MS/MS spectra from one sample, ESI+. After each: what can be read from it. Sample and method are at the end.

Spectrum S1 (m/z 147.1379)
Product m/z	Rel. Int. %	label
55.055	12	C4H7+ (loss of C4H12O2)
69.070	100	C5H9+ (loss of C3H10O2)
84.960	3
88.953	4
97.008	6
122.019	3
123.964	9
124.015	25
142.026	5
ID: Ion C8H19O2+, likely [M+H]+ of C8H18O2; structure open. Observed at 167 s.
Candidates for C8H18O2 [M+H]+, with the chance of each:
17% Etohexadiol, CCCC(O)C(CC)CO
83% not listed

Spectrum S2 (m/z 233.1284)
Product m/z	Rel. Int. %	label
84.960	6
133.101	5	C10H13+
135.091	6	C8H11N2+ (loss of C5H6O2)
146.096	5	C10H12N+ (loss of C3H5NO2)
160.112	12	C11H14N+ (loss of C2H3NO2)
173.107	2
187.123	12	C12H15N2+ (loss of CH2O2)
210.951	2
215.118	100	C13H15N2O+ (loss of H2O)
216.121	7
216.139	2
228.961	5
233.128	56	C13H17N2O2+ precursor
ID: The ion is C13H17N2O2+. Observed at 179 s.

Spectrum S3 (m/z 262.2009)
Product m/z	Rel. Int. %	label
56.050	100	C3H6N+
58.066	38	C3H8N+
74.024	5	C2H4NO2+
74.060	29	C3H8NO+
84.960	7
102.055	57	C4H8NO2+
160.112	25	C11H14N+
211.136	6
216.197	28	C12H26NO2+ (loss of CH2O2)
246.148	11
262.202	97	C13H28NO4+ precursor
ID: Ion C13H28NO4+, likely [M+H]+ of C13H27NO4; structure open. Likely class: Carboxylic acids and derivatives. Observed at 181 s.
Candidates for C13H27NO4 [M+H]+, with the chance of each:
10% NC(CCOCCCCCCCCCO)C(=O)O (in silico)
90% not listed

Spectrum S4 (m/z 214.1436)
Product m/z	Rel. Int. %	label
67.054	5	C5H7+
70.065	25	C4H8N+
71.049	7	C4H7O+
81.070	26	C6H9+
84.960	8
88.076	39	C4H10NO+
91.929	7
98.060	24	C5H8NO+
114.055	11	C5H8NO2+
131.930	7
133.100	6	C10H13+ (loss of CH7NO3)
149.940	14
167.106	9	C10H15O2+ (loss of CH5NO)
172.978	6
176.938	7
196.133	40	C11H18NO2+ (loss of H2O)
214.145	100	C11H20NO3+ precursor
ID: Ion formula probably C11H20NO3+. Observed at 182 s.

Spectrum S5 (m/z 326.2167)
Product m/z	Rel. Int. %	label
59.050	10	C3H7O+
73.065	2
87.044	100	C4H7O2+
88.047	3
89.060	9	C4H9O2+
101.060	67	C5H9O2+
102.063	2
103.075	5	C5H11O2+
117.091	3
133.086	3
309.190	2
ID: Ion C14H32NO7+, likely [M+NH4]+ of C14H28O7; structure open. Observed at 182 s.
Candidates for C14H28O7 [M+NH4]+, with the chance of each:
10% CCOCCOCCOCCOCCOCCOC(C)=O
90% not listed

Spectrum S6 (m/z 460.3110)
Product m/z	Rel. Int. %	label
59.050	7	C3H7O+
70.065	5
87.044	12	C4H7O2+
89.060	100	C4H9O2+
91.929	3
102.091	6
103.075	4	C5H11O2+
112.083	3
118.014	3
133.086	78	C6H13O3+
138.148	3
147.101	6	C7H15O3+
177.111	7	C8H17O4+
191.127	6	C9H19O4+
221.741	3
ID: Ion C20H46NO10+, likely [M+NH4]+ of C20H42O10; structure open. Likely class: Organooxygen compounds. Observed at 183 s.
Candidates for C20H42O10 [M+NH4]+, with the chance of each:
48% OCCOCCOCCOCCOCCCCOCCOCCOCCOCCO
8% PEG-10EO, CCOCCOCCOCCOCCOCCOCCOCCOCCOCCO
44% not listed

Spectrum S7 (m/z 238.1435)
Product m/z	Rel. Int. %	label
59.050	5	C3H7O+
119.086	100	C9H11+
124.964	6
125.842	7
189.080	8
215.058	7
233.070	11
ID: The ion is C13H20NO3+. Observed at 185 s.

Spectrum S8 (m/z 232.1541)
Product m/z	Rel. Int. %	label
62.086	6
74.060	29	C3H8NO+
85.101	9	C6H13+
102.055	54	C4H8NO2+
113.096	11	C7H13O+
120.066	100	C4H10NO3+
132.102	7	C6H14NO2+
133.101	14	C10H13+ (loss of CH9NO4)
151.112	17	C10H15O+ (loss of CH7NO3)
169.123	8	C10H17O2+ (loss of CH5NO2)
173.047	7
174.127	9
215.128	7	C11H19O4+ (loss of NH3)
ID: The ion is C11H22NO4+. Likely class: Carboxylic acids and derivatives. Observed at 191 s.

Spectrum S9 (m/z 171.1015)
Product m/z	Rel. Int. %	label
55.018	9	C3H3O+
55.055	92	C4H7+
67.055	13	C5H7+
69.034	10	C4H5O+
69.070	13	C5H9+
72.045	20
79.054	20	C6H7+ (loss of C3H8O3)
81.070	16	C6H9+ (loss of C3H6O3)
83.086	65	C6H11+ (loss of C3H4O3)
88.953	16
89.071	32
97.101	100	C7H13+ (loss of C2H2O3)
107.086	21	C8H11+ (loss of CH2O2 + H2O)
107.950	7
125.096	24	C8H13O+ (loss of CH2O2)
125.961	14
130.966	19
148.977	46
ID: The ion is C9H15O3+. Likely class: Lactones. Observed at 192 s.

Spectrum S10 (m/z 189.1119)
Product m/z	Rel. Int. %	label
55.055	27	C4H7+
67.055	6	C5H7+
69.034	12	C4H5O+
79.054	7	C6H7+
81.070	4	C6H9+
83.049	3	C5H7O+
83.086	38	C6H11+
93.070	3	C7H9+ (loss of C2H8O4)
97.101	100	C7H13+ (loss of C2H4O4)
107.085	19	C8H11+ (loss of CH6O4)
125.096	100	C8H13O+ (loss of CH2O2 + H2O)
135.080	6	C9H11O+ (loss of 3 H2O)
143.107	3	C8H15O2+ (loss of CH2O2)
148.976	3
153.091	4	C9H13O2+ (loss of 2 H2O)
166.987	8
171.102	3	C9H15O3+ (loss of H2O)
189.112	32	C9H17O4+ precursor
ID: Azelaic acid, C9H16O4, [M+H]+, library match (level 2). SMILES O=C(O)CCCCCCCC(=O)O. (Fatty Acyls). Observed at 192 s.

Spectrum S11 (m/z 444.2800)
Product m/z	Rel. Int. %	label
59.050	6	C3H7O+
87.044	100	C4H7O2+
89.060	26	C4H9O2+
101.060	7	C5H9O2+
103.039	20	C4H7O3+
104.912	5
117.055	10	C5H9O3+
133.086	10	C6H13O3+
172.080	5
431.172	6
ID: Ion C19H42NO10+, likely [M+NH4]+ of C19H38O10; structure open. Observed at 192 s.
Candidates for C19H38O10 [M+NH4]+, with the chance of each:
8% CCOC(=O)CCOCCOCCOCCOCCOCCOCCOCCO
3% COCCOCCOCCOCCOCCOCCOCCOCCOC(C)=O
3% CCOC(=O)COCCOCCOCCOCCOCCOCCOCCOC
3% OCCOCCOCCOCCOCCOCCOCCOCCOCC1CO1
83% not listed

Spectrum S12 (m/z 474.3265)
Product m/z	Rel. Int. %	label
59.050	23	C3H7O+
70.065	7
84.080	4
87.044	9	C4H7O2+
89.060	100	C4H9O2+
101.059	7	C5H9O2+
103.075	21	C5H11O2+
133.086	57	C6H13O3+
147.101	21	C7H15O3+
159.065	9	C7H11O4+
177.112	18	C8H17O4+
191.127	6	C9H19O4+
205.942	4
210.202	4
216.124	5	C10H18NO4+
224.202	4
ID: Ion C21H48NO10+, likely [M+NH4]+ of C21H44O10; structure open. Likely class: Organooxygen compounds. Observed at 195 s.
Candidates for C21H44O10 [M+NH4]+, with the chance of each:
12% CCOCCOCCOCCOCCOCCOCCOCCOCCOCCOC
88% not listed

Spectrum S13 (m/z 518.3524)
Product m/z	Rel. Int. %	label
59.050	15	C3H7O+
70.065	9
87.044	10	C4H7O2+
89.060	100	C4H9O2+
91.929	9
103.075	13	C5H11O2+
116.124	7
133.086	70	C6H13O3+
139.067	6
147.101	11	C7H15O3+
177.112	14	C8H17O4+
194.228	7
510.759	7
ID: Ion C23H52NO11+, likely [M+NH4]+ of C23H48O11; structure open. Likely class: Organooxygen compounds. Observed at 202 s.

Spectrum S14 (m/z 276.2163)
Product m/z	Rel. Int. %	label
56.050	94	C3H6N+
58.066	25	C3H8N+
74.060	31	C3H8NO+
83.086	7	C6H11+
95.086	6	C7H11+
102.055	78	C4H8NO2+
120.066	6	C4H10NO3+
230.211	14	C13H28NO2+ (loss of CH2O2)
276.217	100	C14H30NO4+ precursor
ID: Ion C14H30NO4+, likely [M+H]+ of C14H29NO4; structure open. Likely class: Carboxylic acids and derivatives. Observed at 204 s.

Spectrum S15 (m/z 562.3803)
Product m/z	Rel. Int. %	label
59.050	9	C3H7O+
87.044	9	C4H7O2+
89.060	100	C4H9O2+
103.075	9	C5H11O2+
133.086	54	C6H13O3+
147.101	9	C7H15O3+
177.112	14	C8H17O4+
239.838	6
247.921	6
316.365	6
549.801	7
ID: Ion C25H56NO12+, likely [M+NH4]+ of C25H52O12; structure open. Likely class: Organooxygen compounds. Observed at 206 s.
Candidates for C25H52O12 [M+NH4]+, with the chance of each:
6% CC(C)OCCOCCOCCOCCOCCOCCOCCOCCOCCOCCOCCO
5% CCOCCOCCOCCOCCOCCOCCOCCOCCOCCOCCOCCOC
4% CC(COCCOCCOCCOCCOCCO)OCC(C)OCC(C)OCCOCCOCCO (in silico)
85% not listed

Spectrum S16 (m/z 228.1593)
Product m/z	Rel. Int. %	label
70.065	25	C4H8N+
71.049	2	C4H7O+
88.076	10	C4H10NO+
95.086	14	C7H11+
97.101	3	C7H13+
98.060	29	C5H8NO+
100.076	2	C5H10NO+
114.055	15	C5H8NO2+
123.080	5	C8H11O+
140.107	2	C8H14NO+ (loss of C4H8O2)
150.128	6	C10H16N+ (loss of C2H6O3)
163.940	4
181.951	2
192.138	4	C12H18NO+ (loss of 2 H2O)
200.164	2	C11H22NO2+ (loss of CO)
210.149	30	C12H20NO2+ (loss of H2O)
211.152	2
228.159	100	C12H22NO3+ precursor
ID: The ion is C12H22NO3+. Observed at 208 s.

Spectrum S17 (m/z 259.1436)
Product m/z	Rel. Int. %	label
86.060	5	C4H8NO+
94.065	2	C6H8N+
135.092	10	C8H11N2+
153.102	10	C8H13N2O+
227.118	1
243.113	1	C14H15N2O2+ (loss of CH4)
244.121	22	C14H16N2O2+•
245.123	1
259.144	100	C15H19N2O2+ precursor
ID: Ion C15H19N2O2+, likely [M+H]+ of C15H18N2O2; structure open. Likely class: Phenols. Observed at 209 s.
Candidates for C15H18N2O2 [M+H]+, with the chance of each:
13% COc1cc(Cc2nc(C)c(C)nc2C)ccc1O (in silico)
4% COc1ccc(Cc2nc(C)c(C)nc2C)cc1O (in silico)
83% not listed

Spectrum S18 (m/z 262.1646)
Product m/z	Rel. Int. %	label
67.055	4
83.049	3
90.976	4
109.101	10	C8H13+
111.044	27	C6H7O2+
111.080	5	C7H11O+
121.101	3
135.117	9	C10H15+
145.101	5	C11H13+
147.117	3
153.127	12	C10H17O+
163.112	27	C11H15O+ (loss of CH9NO4)
173.096	8	C12H13O+ (loss of H11NO4)
181.122	49	C11H17O2+ (loss of CH7NO3)
191.107	65	C12H15O2+ (loss of H9NO3)
209.117	13	C12H17O3+ (loss of 2 H2O + NH3)
227.128	100	C12H19O4+ (loss of H2O + NH3)
228.132	4
ID: Ion C12H24NO5+, likely [M+NH4]+ of C12H20O5; structure open. Observed at 210 s.
Candidates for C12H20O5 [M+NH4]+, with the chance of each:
30% 4-Oxododecanedioic acid, O=C(O)CCCCCCCC(=O)CCC(=O)O
4% 6-Oxododecanedioic acid, O=C(O)CCCCCC(=O)CCCCC(=O)O
66% not listed

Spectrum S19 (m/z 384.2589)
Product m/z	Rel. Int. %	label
59.050	4
87.044	100	C4H7O2+
89.060	12	C4H9O2+
101.060	34	C5H9O2+
103.076	3
ID: Ion C17H38NO8+, likely [M+NH4]+ of C17H34O8; structure open. Observed at 211 s.
Candidates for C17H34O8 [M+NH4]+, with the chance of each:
18% CC(=O)OCCOCCOCCOCCOCCOCCOC(C)C
82% not listed

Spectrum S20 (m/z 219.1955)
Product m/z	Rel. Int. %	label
55.055	29	C4H7+
81.070	8	C6H9+
83.086	100	C6H11+
101.096	13	C6H13O+
172.952	44
190.964	12
ID: The ion is C12H27O3+. Observed at 222 s.

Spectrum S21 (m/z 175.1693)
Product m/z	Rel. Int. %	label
55.055	51	C4H7+
57.070	16	C4H9+
62.050	2
69.070	43	C5H9+
71.086	3
74.931	2
83.086	100	C6H11+ (loss of C4H12O2)
84.960	13
97.008	6
97.101	38	C7H13+ (loss of C3H10O2)
102.970	3
106.992	5
125.003	26
134.012	4
148.018	2
151.938	10
158.003	4
166.029	4
ID: Ion C10H23O2+, likely [M+H]+ of C10H22O2; structure open. Likely class: Fatty Acyls. Observed at 235 s.
Candidates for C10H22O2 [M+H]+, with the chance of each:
7% 1,10-Decanediol, OCCCCCCCCCCO
4% 3,7-dimethyloctane-1,7-diol, CC(CCO)CCCC(C)(C)O
89% not listed

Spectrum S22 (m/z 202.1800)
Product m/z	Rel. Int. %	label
69.070	3
81.070	3
83.086	4	C6H11+
84.960	36
97.101	3
97.992	3
102.970	4
119.086	3
128.951	2
132.969	3
134.013	4
143.997	10
156.175	100	C10H22N+ (loss of CH2O2)
157.178	4
162.007	39
180.019	3
ID: Ion C11H24NO2+, likely [M+H]+ of C11H23NO2; structure open. Likely class: Carboxylic acids and derivatives. Observed at 236 s.
Candidates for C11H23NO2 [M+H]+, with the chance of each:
45% 2-aminoundecanoic acid, CCCCCCCCCC(N)C(=O)O
7% CC(C)CCCCCCC(N)C(=O)O (in silico)
48% not listed

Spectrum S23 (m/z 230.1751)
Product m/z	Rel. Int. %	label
57.070	4	C4H9+
69.070	6	C5H9+
81.070	6	C6H9+
83.086	6	C6H11+
93.070	8	C7H9+
95.086	5	C7H11+
121.102	4	C9H13+
149.133	19	C11H17+ (loss of CH7NO3)
166.159	29	C11H20N+ (loss of CH2O2 + H2O)
167.143	5	C11H19O+ (loss of CH5NO2)
177.190	5
195.138	5	C12H19O2+ (loss of H2O + NH3)
212.165	100	C12H22NO2+ (loss of H2O)
ID: Ion C12H24NO3+, likely [M+H]+ of C12H23NO3; structure open. Likely class: Fatty Acyls. Observed at 238 s.
Candidates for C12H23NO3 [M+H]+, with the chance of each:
21% 12-amino-12-oxododecanoic acid, NC(=O)CCCCCCCCCCC(=O)O (in silico)
79% not listed

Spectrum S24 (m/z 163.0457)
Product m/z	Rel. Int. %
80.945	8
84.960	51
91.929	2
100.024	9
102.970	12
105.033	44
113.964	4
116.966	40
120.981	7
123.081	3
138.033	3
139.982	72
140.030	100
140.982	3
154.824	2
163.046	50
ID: Not annotated. Observed at 249 s.

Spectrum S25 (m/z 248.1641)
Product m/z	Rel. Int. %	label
62.073	4
113.023	5
124.087	47
125.090	5
133.101	25	C10H13+
145.089	8
159.104	20	C11H13N+•
160.112	100	C11H14N+ (loss of C4H8O2)
161.097	7	C11H13O+ (loss of C4H9NO)
172.892	4
225.043	9
230.154	6	C15H20NO+ (loss of H2O)
243.055	5
248.163	42	C15H22NO2+ precursor
ID: The ion is C15H22NO2+. Observed at 250 s.

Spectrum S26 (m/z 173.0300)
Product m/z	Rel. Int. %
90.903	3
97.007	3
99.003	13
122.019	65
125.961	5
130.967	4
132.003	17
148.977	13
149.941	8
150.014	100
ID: Unassigned. Observed at 260 s.

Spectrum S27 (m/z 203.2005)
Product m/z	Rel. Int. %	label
55.055	38	C4H7+
57.070	16	C4H9+
59.050	12	C3H7O+
69.070	100	C5H9+
71.086	5	C5H11+
83.086	51	C6H11+
84.960	29
85.101	4	C6H13+
95.086	3
97.028	5
97.101	58	C7H13+
102.970	3
111.117	26	C8H15+ (loss of C4H12O2)
111.969	3
139.982	3
143.997	5
162.008	22
180.018	4
ID: Ion C12H27O2+, likely [M+H]+ of C12H26O2; structure open. Observed at 288 s.

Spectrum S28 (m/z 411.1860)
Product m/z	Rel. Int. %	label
59.050	45	C3H7O+
69.034	8	C4H5O+
81.034	10	C5H5O+
85.029	23	C4H5O2+
87.044	46	C4H7O2+
95.049	30	C6H7O+
97.028	9	C5H5O2+
99.044	54	C5H7O2+
109.028	26	C6H5O2+
111.044	8	C6H7O2+
113.060	8	C6H9O2+
119.070	40	C5H11O3+
125.060	12	C7H9O2+
127.039	18	C6H7O3+
141.054	37	C7H9O3+
143.070	8	C7H11O3+
155.070	100	C8H11O3+
199.096	9	C10H15O4+
ID: Ion formula probably C17H31O11+. Observed at 307 s.

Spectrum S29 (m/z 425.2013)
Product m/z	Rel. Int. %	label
59.050	47	C3H7O+
71.050	5	C4H7O+
81.034	14	C5H5O+
85.028	13	C4H5O2+
87.044	41	C4H7O2+
95.049	27	C6H7O+
99.044	40	C5H7O2+
109.028	27	C6H5O2+
113.060	6	C6H9O2+
119.071	40	C5H11O3+
125.059	12	C7H9O2+
127.039	16	C6H7O3+
141.055	37	C7H9O3+
143.070	10	C7H11O3+
155.070	100	C8H11O3+
173.081	10	C8H13O4+
185.082	11	C9H13O4+
199.097	15	C10H15O4+
ID: Ion formula probably C18H33O11+. Observed at 311 s.

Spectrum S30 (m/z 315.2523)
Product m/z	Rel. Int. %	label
67.055	31	C5H7+
71.086	23	C5H11+
81.070	66	C6H9+
83.086	10	C6H11+
85.065	9	C5H9O+
85.102	9	C6H13+
91.927	10
93.070	8	C7H9+
95.086	54	C7H11+
99.081	14	C6H11O+
105.033	24	C7H5O+
109.101	38	C8H13+
113.096	11	C7H13O+
121.101	24	C9H13+
123.117	12	C9H15+
149.060	100
149.133	9	C11H17+
279.231	72	C18H31O2+ (loss of 2 H2O)
ID: C18H34O4, [M+H]+: FA 18:1;O2 or an isomer (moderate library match). Class: fatty acid. Observed at 322 s.

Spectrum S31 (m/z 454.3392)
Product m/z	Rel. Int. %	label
57.070	15	C4H9+
59.050	14	C3H7O+
71.086	33	C5H11+
85.101	34	C6H13+
87.044	12	C4H7O2+
89.060	32	C4H9O2+
91.928	11
103.039	100	C4H7O3+
103.075	24	C5H11O2+
131.069	8	C6H11O3+
133.086	12	C6H13O3+
193.144	6	C9H21O4+
383.063	7
ID: Ion C22H48NO8+, likely [M+NH4]+ of C22H44O8; structure open. Likely class: Carboxylic acids and derivatives. Observed at 360 s.
Candidates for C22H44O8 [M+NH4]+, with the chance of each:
24% CCCCCCCCCCOCCOCCOCCOCCOCCOCC(=O)O
76% not listed

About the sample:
Organism: Homo sapiens
Mass spectrometer: Q Exactive
Preparation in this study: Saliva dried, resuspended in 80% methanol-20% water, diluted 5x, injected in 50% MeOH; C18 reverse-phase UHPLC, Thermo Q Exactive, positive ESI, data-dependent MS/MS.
Run details: time: 12:00 h; extract: 80% methanol; material: saliva
Project: SEED - Saliva Dataset
Accession: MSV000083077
